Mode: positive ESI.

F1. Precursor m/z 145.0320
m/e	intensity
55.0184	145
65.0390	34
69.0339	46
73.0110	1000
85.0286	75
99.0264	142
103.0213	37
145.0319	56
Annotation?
The ion is C6H9O2S+. tR 1.0 min.
Annotated peaks: 55.0184 C3H3O+; 69.0339 C4H5O+; 73.0110 C3H5S+; 85.0286 C4H5O2+; 99.0264 C5H7S+; 145.0319 C6H9O2S+ (precursor)

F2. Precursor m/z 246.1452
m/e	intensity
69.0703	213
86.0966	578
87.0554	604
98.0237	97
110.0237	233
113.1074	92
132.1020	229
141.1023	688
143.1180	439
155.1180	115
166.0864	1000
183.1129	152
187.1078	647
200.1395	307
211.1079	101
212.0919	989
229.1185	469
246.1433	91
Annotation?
Likely formula C10H19N3O4 ([M+H]+, ion C10H20N3O4+). Likely class: Carboxylic acids and derivatives. tR 1.0 min.
Annotated peaks: 69.0703 C5H9+; 86.0966 C5H12N+; 87.0554 C3H7N2O+; 98.0237 C4H4NO2+; 110.0237 C5H4NO2+; 113.1074 C6H13N2+; 132.1020 C6H14NO2+; 141.1023 C7H13N2O+; 143.1180 C7H15N2O+; 155.1180 C8H15N2O+; 166.0864 C9H12NO2+; 183.1129 C9H15N2O2+; 187.1078 C8H15N2O3+; 200.1395 C9H18N3O2+; 211.1079 C10H15N2O3+; 229.1185 C10H17N2O4+; 246.1433 C10H20N3O4+ (precursor)
Structure candidates for C10H19N3O4 [M+H]+, most likely first: Asparaginyl-Isoleucine, CCC(C)C(NC(=O)C(N)CC(N)=O)C(=O)O: 18%; Asn-Leu, CC(C)CC(NC(=O)C(N)CC(N)=O)C(=O)O: 4%; not listed: 78%

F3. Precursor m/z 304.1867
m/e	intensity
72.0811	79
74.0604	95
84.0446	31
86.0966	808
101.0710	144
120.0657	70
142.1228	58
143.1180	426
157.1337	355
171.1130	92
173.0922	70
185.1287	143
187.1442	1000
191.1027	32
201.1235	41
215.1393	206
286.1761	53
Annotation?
Likely formula C13H25N3O5 ([M+H]+, ion C13H26N3O5+). Likely class: Polypeptides. tR 1.0 min.
Annotated peaks: 72.0811 C4H10N+; 74.0604 C3H8NO+; 86.0966 C5H12N+; 101.0710 C4H9N2O+; 120.0657 C4H10NO3+; 142.1228 C8H16NO+; 143.1180 C7H15N2O+; 157.1337 C8H17N2O+; 171.1130 C8H15N2O2+; 173.0922 C7H13N2O3+; 185.1287 C9H17N2O2+; 187.1442 C9H19N2O2+; 201.1235 C9H17N2O3+; 215.1393 C10H19N2O3+; 286.1761 C13H24N3O4+
Structure candidates for C13H25N3O5 [M+H]+, most likely first: Leu-Ala-Thr, CC(C)CC(N)C(=O)NC(C)C(=O)NC(C(=O)O)C(C)O: 11%; not listed: 89%

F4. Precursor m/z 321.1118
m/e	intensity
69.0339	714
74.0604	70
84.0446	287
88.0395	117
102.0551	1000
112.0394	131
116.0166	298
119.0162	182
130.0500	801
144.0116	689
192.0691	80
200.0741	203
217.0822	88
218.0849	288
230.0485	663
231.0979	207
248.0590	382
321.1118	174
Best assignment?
The ion is C12H21N2O6S+. Likely class: Carboxylic acids and derivatives. tR 1.0 min.
Annotated peaks: 69.0339 C4H5O+; 74.0604 C3H8NO+; 84.0446 C4H6NO+; 88.0395 C3H6NO2+; 102.0551 C4H8NO2+; 112.0394 C5H6NO2+; 116.0166 C4H6NOS+; 119.0162 C4H7O2S+; 130.0500 C5H8NO3+; 144.0116 C5H6NO2S+; 192.0691 C7H14NO3S+; 200.0741 C9H14NO2S+; 217.0822 C8H13N2O5+; 218.0849 C9H16NO3S+; 230.0485 C9H12NO4S+; 231.0979 C9H15N2O5+; 248.0590 C9H14NO5S+; 321.1118 C12H21N2O6S+ (precursor)

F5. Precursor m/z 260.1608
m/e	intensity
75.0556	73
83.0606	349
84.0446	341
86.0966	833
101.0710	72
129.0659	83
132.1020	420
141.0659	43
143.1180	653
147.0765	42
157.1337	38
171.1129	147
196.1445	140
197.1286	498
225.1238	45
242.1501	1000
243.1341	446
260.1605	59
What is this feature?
Likely formula C11H21N3O4 ([M+H]+, ion C11H22N3O4+). Likely class: Carboxylic acids and derivatives. tR 1.0 min.
Annotated peaks: 75.0556 C2H7N2O+; 83.0606 C4H7N2+; 84.0446 C4H6NO+; 86.0966 C5H12N+; 101.0710 C4H9N2O+; 129.0659 C5H9N2O2+; 132.1020 C6H14NO2+; 141.0659 C6H9N2O2+; 143.1180 C7H15N2O+; 147.0765 C5H11N2O3+; 171.1129 C8H15N2O2+; 196.1445 C10H18N3O+; 197.1286 C10H17N2O2+; 225.1238 C11H17N2O3+; 242.1501 C11H20N3O3+; 243.1341 C11H19N2O4+; 260.1605 C11H22N3O4+ (precursor)
Structure candidates for C11H21N3O4 [M+H]+, most likely first: Gln-Ile, CCC(C)C(NC(=O)C(N)CCC(N)=O)C(=O)O: 10%; Gln-Leu, CC(C)CC(NC(=O)C(N)CCC(N)=O)C(=O)O: 6%; not listed: 84%

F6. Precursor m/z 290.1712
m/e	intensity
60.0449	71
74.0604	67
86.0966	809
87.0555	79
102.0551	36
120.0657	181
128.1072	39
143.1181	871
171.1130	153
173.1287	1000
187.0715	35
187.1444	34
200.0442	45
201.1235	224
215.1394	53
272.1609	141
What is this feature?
Likely formula C12H23N3O5 ([M+H]+, ion C12H24N3O5+). Likely class: Carboxylic acids and derivatives. tR 1.0 min.
Annotated peaks: 60.0449 C2H6NO+; 74.0604 C3H8NO+; 86.0966 C5H12N+; 87.0555 C3H7N2O+; 120.0657 C4H10NO3+; 143.1181 C7H15N2O+; 171.1130 C8H15N2O2+; 173.1287 C8H17N2O2+; 201.1235 C9H17N2O3+; 215.1394 C10H19N2O3+; 272.1609 C12H22N3O4+
Structure candidates for C12H23N3O5 [M+H]+, most likely first: Leu-Ser-Ala, CC(C)CC(N)C(=O)NC(CO)C(=O)NC(C)C(=O)O: 8%; Ser-Leu-Ala, CC(C)CC(NC(=O)C(N)CO)C(=O)NC(C)C(=O)O: 7%; Gly-Leu-Thr, CC(C)CC(NC(=O)CN)C(=O)NC(C(=O)O)C(C)O: 6%; not listed: 79%

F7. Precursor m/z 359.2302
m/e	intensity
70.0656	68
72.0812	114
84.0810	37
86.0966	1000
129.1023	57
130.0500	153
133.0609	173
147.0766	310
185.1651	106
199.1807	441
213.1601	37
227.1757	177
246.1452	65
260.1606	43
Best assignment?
Likely formula C16H30N4O5 ([M+H]+, ion C16H31N4O5+). Likely class: Polypeptides. tR 1.1 min.
Annotated peaks: 70.0656 C4H8N+; 72.0812 C4H10N+; 86.0966 C5H12N+; 129.1023 C6H13N2O+; 130.0500 C5H8NO3+; 133.0609 C4H9N2O3+; 147.0766 C5H11N2O3+; 185.1651 C10H21N2O+; 199.1807 C11H23N2O+; 227.1757 C12H23N2O2+; 246.1452 C10H20N3O4+; 260.1606 C11H22N3O4+

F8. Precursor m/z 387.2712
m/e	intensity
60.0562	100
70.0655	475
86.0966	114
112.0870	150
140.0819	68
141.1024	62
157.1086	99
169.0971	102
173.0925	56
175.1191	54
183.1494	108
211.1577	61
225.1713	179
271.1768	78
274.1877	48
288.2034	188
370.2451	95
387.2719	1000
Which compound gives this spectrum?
Likely formula C17H34N6O4 ([M+H]+, ion C17H35N6O4+). tR 1.1 min.
Annotated peaks: 70.0655 C4H8N+; 86.0966 C5H12N+; 112.0870 C5H10N3+; 140.0819 C6H10N3O+; 141.1024 C7H13N2O+; 157.1086 C6H13N4O+; 169.0971 C8H13N2O2+; 173.0925 C7H13N2O3+; 175.1191 C6H15N4O2+; 183.1494 C10H19N2O+; 225.1713 C11H21N4O+; 271.1768 C12H23N4O3+; 274.1877 C11H24N5O3+; 288.2034 C12H26N5O3+; 370.2451 C17H32N5O4+; 387.2719 C17H35N6O4+ (precursor)

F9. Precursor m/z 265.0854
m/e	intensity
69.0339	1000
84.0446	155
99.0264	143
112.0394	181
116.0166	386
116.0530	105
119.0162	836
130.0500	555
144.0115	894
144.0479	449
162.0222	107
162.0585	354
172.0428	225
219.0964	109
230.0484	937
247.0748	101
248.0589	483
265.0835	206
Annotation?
The ion is C9H17N2O5S+. Likely class: Carboxylic acids and derivatives. tR 1.1 min.
Annotated peaks: 69.0339 C4H5O+; 84.0446 C4H6NO+; 99.0264 C5H7S+; 112.0394 C5H6NO2+; 116.0166 C4H6NOS+; 116.0530 C5H10NS+; 119.0162 C4H7O2S+; 130.0500 C5H8NO3+; 144.0115 C5H6NO2S+; 144.0479 C6H10NOS+; 162.0222 C5H8NO3S+; 162.0585 C6H12NO2S+; 172.0428 C7H10NO2S+; 230.0484 C9H12NO4S+; 247.0748 C9H15N2O4S+; 248.0589 C9H14NO5S+; 265.0835 C9H17N2O5S+ (precursor)

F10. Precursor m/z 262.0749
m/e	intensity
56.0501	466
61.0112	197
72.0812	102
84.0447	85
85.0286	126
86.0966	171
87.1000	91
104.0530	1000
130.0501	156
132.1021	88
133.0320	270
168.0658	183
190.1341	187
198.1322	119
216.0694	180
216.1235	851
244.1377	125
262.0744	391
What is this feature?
The ion is C10H16NO5S+. This ion alone may not settle the call. tR 1.2 min.
Annotated peaks: 56.0501 C3H6N+; 61.0112 C2H5S+; 72.0812 C4H10N+; 84.0447 C4H6NO+; 85.0286 C4H5O2+; 86.0966 C5H12N+; 104.0530 C4H10NS+; 130.0501 C5H8NO3+; 132.1021 C6H14NO2+; 133.0320 C5H9O2S+; 168.0658 C8H10NO3+; 216.0694 C9H14NO3S+; 262.0744 C10H16NO5S+ (precursor)

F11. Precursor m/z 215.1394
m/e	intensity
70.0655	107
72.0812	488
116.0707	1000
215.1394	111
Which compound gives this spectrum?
Neutral formula C10H18N2O3 ([M+H]+); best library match Valylproline, SMILES CC(C)C(N)C(=O)N1CCCC1C(=O)O. Compound class: Organic acids and derivatives / Carboxylic acids and derivatives. tR 1.2 min.
Annotated peaks: 70.0655 C4H8N+ pyrrolinium (proline/pyrrolidine immonium); 72.0812 C4H10N+ valine immonium; 116.0707 C5H10NO2+ (*N1CCCC1C(=O)O); 215.1394 C10H19N2O3+ (precursor)

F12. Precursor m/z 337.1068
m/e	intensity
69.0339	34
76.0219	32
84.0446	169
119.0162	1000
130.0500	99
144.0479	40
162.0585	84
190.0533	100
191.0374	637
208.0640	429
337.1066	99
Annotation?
Glutamyl-S-(C4H7O2)-Cysteine, CC(CSCC(NC(=O)CCC(N)C(=O)O)C(=O)O)C(=O)O or a close isomer (C12H20N2O7S, [M+H]+). Likely class: Carboxylic acids and derivatives. tR 1.2 min.
Annotated peaks: 84.0446 C4H6NO+; 119.0162 C4H7O2S+; 130.0500 C5H8NO3+; 162.0585 C6H12NO2S+; 190.0533 C7H12NO3S+; 191.0374 C7H11O4S+; 208.0640 C7H14NO4S+; 337.1066 C12H21N2O7S+ (precursor)
Structure candidates for C12H20N2O7S [M+H]+, most likely first: Glutamyl-S-(C4H7O2)-Cysteine, CC(CSCC(NC(=O)CCC(N)C(=O)O)C(=O)O)C(=O)O: 29%; not listed: 71%

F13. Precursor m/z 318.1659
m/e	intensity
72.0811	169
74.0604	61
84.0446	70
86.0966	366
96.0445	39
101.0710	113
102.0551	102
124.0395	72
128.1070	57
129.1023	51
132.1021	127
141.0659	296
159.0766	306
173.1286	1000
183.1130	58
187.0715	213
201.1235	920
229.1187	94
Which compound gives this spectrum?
Likely formula C13H23N3O6 ([M+H]+, ion C13H24N3O6+). tR 1.2 min.
Annotated peaks: 72.0811 C4H10N+; 74.0604 C3H8NO+; 84.0446 C4H6NO+; 86.0966 C5H12N+; 101.0710 C4H9N2O+; 102.0551 C4H8NO2+; 124.0395 C6H6NO2+; 128.1070 C7H14NO+; 129.1023 C6H13N2O+; 132.1021 C6H14NO2+; 141.0659 C6H9N2O2+; 159.0766 C6H11N2O3+; 173.1286 C8H17N2O2+; 183.1130 C9H15N2O2+; 187.0715 C7H11N2O4+; 201.1235 C9H17N2O3+; 229.1187 C10H17N2O4+

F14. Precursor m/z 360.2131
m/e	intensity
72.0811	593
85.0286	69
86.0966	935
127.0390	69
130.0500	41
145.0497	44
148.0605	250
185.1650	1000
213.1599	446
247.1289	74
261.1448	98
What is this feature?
Likely formula C16H29N3O6 ([M+H]+, ion C16H30N3O6+). Likely class: Polypeptides. tR 1.2 min.
Annotated peaks: 72.0811 C4H10N+; 85.0286 C4H5O2+; 86.0966 C5H12N+; 127.0390 C6H7O3+; 130.0500 C5H8NO3+; 145.0497 C6H9O4+; 148.0605 C5H10NO4+; 185.1650 C10H21N2O+; 213.1599 C11H21N2O2+; 247.1289 C10H19N2O5+; 261.1448 C11H21N2O5+
Structure candidates for C16H29N3O6 [M+H]+, most likely first: Ile-Val-Glu, CCC(C)C(N)C(=O)NC(C(=O)NC(CCC(=O)O)C(=O)O)C(C)C: 48%; Leu-Val-Glu, CC(C)CC(N)C(=O)NC(C(=O)NC(CCC(=O)O)C(=O)O)C(C)C: 6%; Val-Ile-Glu, CCC(C)C(NC(=O)C(N)C(C)C)C(=O)NC(CCC(=O)O)C(=O)O: 4%; not listed: 42%

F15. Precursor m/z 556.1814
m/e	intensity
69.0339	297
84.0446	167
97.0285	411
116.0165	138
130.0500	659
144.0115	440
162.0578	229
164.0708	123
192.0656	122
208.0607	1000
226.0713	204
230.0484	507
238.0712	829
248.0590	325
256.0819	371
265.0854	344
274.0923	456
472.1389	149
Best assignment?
Likely formula C20H33N3O13S ([M+H]+, ion C20H34N3O13S+). Likely class: Carboxylic acids and derivatives. tR 1.3 min.
Annotated peaks: 69.0339 C4H5O+; 84.0446 C4H6NO+; 97.0285 C5H5O2+; 116.0165 C4H6NOS+; 130.0500 C5H8NO3+; 144.0115 C5H6NO2S+; 162.0578 C6H12NO2S+; 164.0708 C9H10NO2+; 192.0656 C10H10NO3+; 208.0607 C10H10NO4+; 226.0713 C10H12NO5+; 230.0484 C9H12NO4S+; 238.0712 C11H12NO5+; 248.0590 C9H14NO5S+; 256.0819 C11H14NO6+; 274.0923 C11H16NO7+; 472.1389 C19H26N3O9S+

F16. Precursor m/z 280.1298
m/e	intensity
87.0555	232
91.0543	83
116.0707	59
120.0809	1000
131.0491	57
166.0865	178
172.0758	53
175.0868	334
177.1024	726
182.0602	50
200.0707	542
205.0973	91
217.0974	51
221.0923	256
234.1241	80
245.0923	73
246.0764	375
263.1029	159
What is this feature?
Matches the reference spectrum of asparaginyl-phenylalanine. Formula C13H17N3O4, ion [M+H]+, structure NC(=O)CC(N)C(=O)NC(Cc1ccccc1)C(=O)O. Class: Organic acids and derivatives > Carboxylic acids and derivatives. tR 1.3 min.
Annotated peaks: 87.0555 C3H7N2O+; 91.0543 C7H7+ benzyl/tropylium; 120.0809 C8H10N+ phenylalanine immonium; 131.0491 C9H7O+; 166.0865 C9H12NO2+ (*NC(Cc1ccccc1)C(=O)O); 172.0758 C11H10NO+; 175.0868 C10H11N2O+; 177.1024 C10H13N2O+; 182.0602 C12H8NO+; 200.0707 C12H10NO2+; 217.0974 C12H13N2O2+; 221.0923 C11H13N2O3+ (*C(N)C(=O)NC(Cc1ccccc1)C(=O)O); 234.1241 C12H16N3O2+; 245.0923 C13H13N2O3+; 263.1029 C13H15N2O4+

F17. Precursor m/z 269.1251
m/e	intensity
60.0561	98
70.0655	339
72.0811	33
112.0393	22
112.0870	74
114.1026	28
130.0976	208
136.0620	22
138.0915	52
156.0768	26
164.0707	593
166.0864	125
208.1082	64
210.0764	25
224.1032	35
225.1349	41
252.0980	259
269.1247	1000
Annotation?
Likely formula C11H16N4O4 ([M+H]+, ion C11H17N4O4+). Likely class: Carboxylic acids and derivatives. tR 1.3 min.
Annotated peaks: 70.0655 C4H8N+; 72.0811 C4H10N+; 112.0870 C5H10N3+; 114.1026 C5H12N3+; 130.0976 C5H12N3O+; 138.0915 C8H12NO+; 156.0768 C6H10N3O2+; 164.0707 C9H10NO2+; 166.0864 C9H12NO2+; 208.1082 C10H14N3O2+; 210.0764 C10H12NO4+; 224.1032 C10H14N3O3+; 225.1349 C10H17N4O2+; 252.0980 C11H14N3O4+; 269.1247 C11H17N4O4+ (precursor)

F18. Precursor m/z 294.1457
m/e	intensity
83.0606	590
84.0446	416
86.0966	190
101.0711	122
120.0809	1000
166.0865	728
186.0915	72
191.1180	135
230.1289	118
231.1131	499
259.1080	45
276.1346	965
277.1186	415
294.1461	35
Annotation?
The ion is C14H20N3O4+. Likely class: Carboxylic acids and derivatives. tR 1.3 min.
Annotated peaks: 83.0606 C4H7N2+; 84.0446 C4H6NO+; 86.0966 C5H12N+; 101.0711 C4H9N2O+; 120.0809 C8H10N+; 166.0865 C9H12NO2+; 186.0915 C12H12NO+; 191.1180 C11H15N2O+; 230.1289 C13H16N3O+; 231.1131 C13H15N2O2+; 259.1080 C14H15N2O3+; 276.1346 C14H18N3O3+; 277.1186 C14H17N2O4+; 294.1461 C14H20N3O4+ (precursor)

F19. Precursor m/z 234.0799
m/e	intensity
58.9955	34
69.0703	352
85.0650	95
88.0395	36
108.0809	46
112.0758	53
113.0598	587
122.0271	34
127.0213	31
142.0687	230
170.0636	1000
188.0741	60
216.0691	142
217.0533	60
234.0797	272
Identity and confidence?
Likely formula C9H15NO4S ([M+H]+, ion C9H16NO4S+). Likely class: Carboxylic acids and derivatives. tR 1.3 min.
Annotated peaks: 69.0703 C5H9+; 85.0650 C5H9O+; 108.0809 C7H10N+; 112.0758 C6H10NO+; 113.0598 C6H9O2+; 142.0687 C7H12NS+; 170.0636 C8H12NOS+; 188.0741 C8H14NO2S+; 216.0691 C9H14NO3S+; 217.0533 C9H13O4S+; 234.0797 C9H16NO4S+ (precursor)

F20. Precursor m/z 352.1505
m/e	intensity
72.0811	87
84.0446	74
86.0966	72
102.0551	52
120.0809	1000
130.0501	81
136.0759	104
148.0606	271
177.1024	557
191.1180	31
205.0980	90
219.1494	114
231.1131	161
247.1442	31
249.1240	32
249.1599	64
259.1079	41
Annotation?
Likely formula C16H21N3O6 ([M+H]+, ion C16H22N3O6+). tR 1.3 min.
Annotated peaks: 72.0811 C4H10N+; 84.0446 C4H6NO+; 86.0966 C5H12N+; 102.0551 C4H8NO2+; 120.0809 C8H10N+; 130.0501 C5H8NO3+; 136.0759 C8H10NO+; 148.0606 C5H10NO4+; 177.1024 C10H13N2O+; 205.0980 C11H13N2O2+; 219.1494 C13H19N2O+; 231.1131 C13H15N2O2+; 249.1599 C14H21N2O2+; 259.1079 C14H15N2O3+
Structure candidates for C16H21N3O6 [M+H]+, most likely first: Gly-Phe-Glu, NCC(=O)NC(Cc1ccccc1)C(=O)NC(CCC(=O)O)C(=O)O: 5%; Phe-Gly-Glu, NC(Cc1ccccc1)C(=O)NCC(=O)NC(CCC(=O)O)C(=O)O: 5%; not listed: 90%

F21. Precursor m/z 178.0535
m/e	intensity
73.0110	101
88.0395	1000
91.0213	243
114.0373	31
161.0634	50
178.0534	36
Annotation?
Likely formula C6H11NO3S ([M+H]+, ion C6H12NO3S+). Likely class: Carboxylic acids and derivatives. tR 1.4 min.
Annotated peaks: 73.0110 C3H5S+; 88.0395 C3H6NO2+; 91.0213 C3H7OS+; 178.0534 C6H12NO3S+ (precursor)
Structure candidates for C6H11NO3S [M+H]+, most likely first: S-(1-Propenyl)-cysteine sulfoxide, CC=C[S+]([O-])CC(N)C(=O)O: 32%; 5-methyl-1-oxo-1,4-thiazinane-2-carboxylic acid, CC1C[S+]([O-])C(C(=O)O)CN1: 11%; 5-methyl-1-oxido-1,4-thiazinan-1-ium-3-carboxylic acid, CC1C[S+]([O-])CC(C(=O)O)N1: 6%; not listed: 51%

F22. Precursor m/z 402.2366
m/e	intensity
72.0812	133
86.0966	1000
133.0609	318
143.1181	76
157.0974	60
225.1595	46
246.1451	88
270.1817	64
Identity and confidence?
Likely formula C17H31N5O6 ([M+H]+, ion C17H32N5O6+). Likely class: Polypeptides. tR 1.4 min.
Annotated peaks: 72.0812 C4H10N+; 86.0966 C5H12N+; 133.0609 C4H9N2O3+; 143.1181 C7H15N2O+; 157.0974 C7H13N2O2+; 225.1595 C12H21N2O2+; 246.1451 C10H20N3O4+; 270.1817 C13H24N3O3+

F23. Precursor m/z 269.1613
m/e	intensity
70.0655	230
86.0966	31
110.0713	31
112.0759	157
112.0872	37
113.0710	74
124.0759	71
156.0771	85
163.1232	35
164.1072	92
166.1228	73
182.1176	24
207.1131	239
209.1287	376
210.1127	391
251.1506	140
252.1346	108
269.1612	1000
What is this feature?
Likely formula C12H20N4O3 ([M+H]+, ion C12H21N4O3+). tR 1.4 min.
Annotated peaks: 70.0655 C4H8N+; 86.0966 C5H12N+; 110.0713 C5H8N3+; 112.0759 C6H10NO+; 112.0872 C5H10N3+; 113.0710 C5H9N2O+; 124.0759 C7H10NO+; 156.0771 C6H10N3O2+; 163.1232 C10H15N2+; 164.1072 C10H14NO+; 166.1228 C10H16NO+; 182.1176 C10H16NO2+; 207.1131 C11H15N2O2+; 209.1287 C11H17N2O2+; 210.1127 C11H16NO3+; 251.1506 C12H19N4O2+; 252.1346 C12H18N3O3+; 269.1612 C12H21N4O3+ (precursor)
Structure candidates for C12H20N4O3 [M+H]+, most likely first: C#CCCCC(=O)NC(CCCNC(=N)N)C(=O)O (in silico): 14%; C=CC1CC(=O)N(C(CCCN=C(N)N)C(=O)O)C1: 8%; not listed: 78%

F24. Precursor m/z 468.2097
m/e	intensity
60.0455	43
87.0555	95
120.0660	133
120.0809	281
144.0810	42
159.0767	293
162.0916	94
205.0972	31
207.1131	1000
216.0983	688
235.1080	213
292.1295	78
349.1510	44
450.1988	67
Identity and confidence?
Likely formula C20H29N5O8 ([M+H]+, ion C20H30N5O8+). Likely class: Polypeptides. tR 1.4 min.
Annotated peaks: 60.0455 C2H6NO+; 87.0555 C3H7N2O+; 120.0660 C4H10NO3+; 120.0809 C8H10N+; 144.0810 C10H10N+; 159.0767 C6H11N2O3+; 162.0916 C10H12NO+; 207.1131 C11H15N2O2+; 216.0983 C8H14N3O4+; 235.1080 C12H15N2O3+; 292.1295 C14H18N3O4+; 349.1510 C16H21N4O5+; 450.1988 C20H28N5O7+

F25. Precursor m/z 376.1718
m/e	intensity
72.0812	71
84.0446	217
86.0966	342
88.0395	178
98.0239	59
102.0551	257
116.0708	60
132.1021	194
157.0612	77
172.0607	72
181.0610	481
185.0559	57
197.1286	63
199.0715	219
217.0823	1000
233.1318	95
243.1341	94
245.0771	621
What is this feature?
Likely formula C15H25N3O8 ([M+H]+, ion C15H26N3O8+). Likely class: Polypeptides. tR 1.5 min.
Annotated peaks: 72.0812 C4H10N+; 84.0446 C4H6NO+; 86.0966 C5H12N+; 88.0395 C3H6NO2+; 98.0239 C4H4NO2+; 102.0551 C4H8NO2+; 116.0708 C5H10NO2+; 132.1021 C6H14NO2+; 157.0612 C6H9N2O3+; 172.0607 C7H10NO4+; 181.0610 C8H9N2O3+; 185.0559 C7H9N2O4+; 197.1286 C10H17N2O2+; 199.0715 C8H11N2O4+; 217.0823 C8H13N2O5+; 243.1341 C11H19N2O4+; 245.0771 C9H13N2O6+
Structure candidates for C15H25N3O8 [M+H]+, most likely first: Asp-Glu-Leu, CC(C)CC(NC(=O)C(CCC(=O)O)NC(=O)C(N)CC(=O)O)C(=O)O: 10%; Asp-Glu-Ile, CCC(C)C(NC(=O)C(CCC(=O)O)NC(=O)C(N)CC(=O)O)C(=O)O: 7%; Glu-Asp-Ile, CCC(C)C(NC(=O)C(CC(=O)O)NC(=O)C(N)CCC(=O)O)C(=O)O: 4%; not listed: 79%

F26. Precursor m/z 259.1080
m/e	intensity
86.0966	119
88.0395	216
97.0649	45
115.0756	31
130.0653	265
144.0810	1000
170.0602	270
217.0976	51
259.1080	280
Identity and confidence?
The ion is C14H15N2O3+. tR 1.5 min.
Annotated peaks: 88.0395 C3H6NO2+; 97.0649 C6H9O+; 130.0653 C9H8N+; 144.0810 C10H10N+; 170.0602 C11H8NO+; 217.0976 C12H13N2O2+; 259.1080 C14H15N2O3+ (precursor)

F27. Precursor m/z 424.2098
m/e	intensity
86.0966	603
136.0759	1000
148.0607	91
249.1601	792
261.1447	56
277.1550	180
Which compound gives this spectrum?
Likely formula C20H29N3O7 ([M+H]+, ion C20H30N3O7+). tR 1.5 min.
Annotated peaks: 86.0966 C5H12N+; 136.0759 C8H10NO+; 148.0607 C5H10NO4+; 249.1601 C14H21N2O2+; 261.1447 C11H21N2O5+; 277.1550 C15H21N2O3+
Structure candidates for C20H29N3O7 [M+H]+, most likely first: Tyr-Leu-Glu, CC(C)CC(NC(=O)C(N)Cc1ccc(O)cc1)C(=O)NC(CCC(=O)O)C(=O)O: 49%; Tyr-Ile-Glu, CCC(C)C(NC(=O)C(N)Cc1ccc(O)cc1)C(=O)NC(CCC(=O)O)C(=O)O: 5%; not listed: 46%

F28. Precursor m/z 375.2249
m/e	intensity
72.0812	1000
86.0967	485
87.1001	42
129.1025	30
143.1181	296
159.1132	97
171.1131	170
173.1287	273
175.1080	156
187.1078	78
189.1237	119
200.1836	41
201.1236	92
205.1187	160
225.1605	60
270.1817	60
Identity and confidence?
The ion is C16H31N4O6+. tR 1.5 min.
Annotated peaks: 72.0812 C4H10N+; 86.0967 C5H12N+; 143.1181 C7H15N2O+; 159.1132 C7H15N2O2+; 171.1131 C8H15N2O2+; 173.1287 C8H17N2O2+; 175.1080 C7H15N2O3+; 187.1078 C8H15N2O3+; 189.1237 C8H17N2O3+; 201.1236 C9H17N2O3+; 205.1187 C8H17N2O4+; 225.1605 C12H21N2O2+; 270.1817 C13H24N3O3+

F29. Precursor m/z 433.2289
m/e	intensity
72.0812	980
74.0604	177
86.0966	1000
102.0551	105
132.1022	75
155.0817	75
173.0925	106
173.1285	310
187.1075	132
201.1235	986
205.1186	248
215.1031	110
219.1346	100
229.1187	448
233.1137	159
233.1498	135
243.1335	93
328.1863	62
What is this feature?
Likely formula C18H32N4O8 ([M+H]+, ion C18H33N4O8+). Likely class: Polypeptides. tR 1.5 min.
Annotated peaks: 72.0812 C4H10N+; 74.0604 C3H8NO+; 86.0966 C5H12N+; 102.0551 C4H8NO2+; 132.1022 C6H14NO2+; 155.0817 C7H11N2O2+; 173.0925 C7H13N2O3+; 173.1285 C8H17N2O2+; 187.1075 C8H15N2O3+; 201.1235 C9H17N2O3+; 205.1186 C8H17N2O4+; 215.1031 C9H15N2O4+; 219.1346 C9H19N2O4+; 229.1187 C10H17N2O4+; 233.1137 C9H17N2O5+; 233.1498 C10H21N2O4+; 243.1335 C11H19N2O4+; 328.1863 C15H26N3O5+
Structure candidates for C18H32N4O8 [M+H]+, most likely first: Asp-Leu-Val-Ser, CC(C)CC(NC(=O)C(N)CC(=O)O)C(=O)NC(C(=O)NC(CO)C(=O)O)C(C)C: 8%; CC(C)CC(NC(=O)C(CC(=O)O)NC(=O)C(N)C(C)C)C(=O)NC(CO)C(=O)O (in silico): 3%; not listed: 89%

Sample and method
Instrument: Q Exactive
Study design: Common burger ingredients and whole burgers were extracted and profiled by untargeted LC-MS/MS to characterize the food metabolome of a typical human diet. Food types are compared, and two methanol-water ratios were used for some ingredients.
Sample: extract: methanol-water 1:1; material: Onions; method: reverse phase C18, positive ESI, Q Exactive
Study: Burger ingredients common human diet
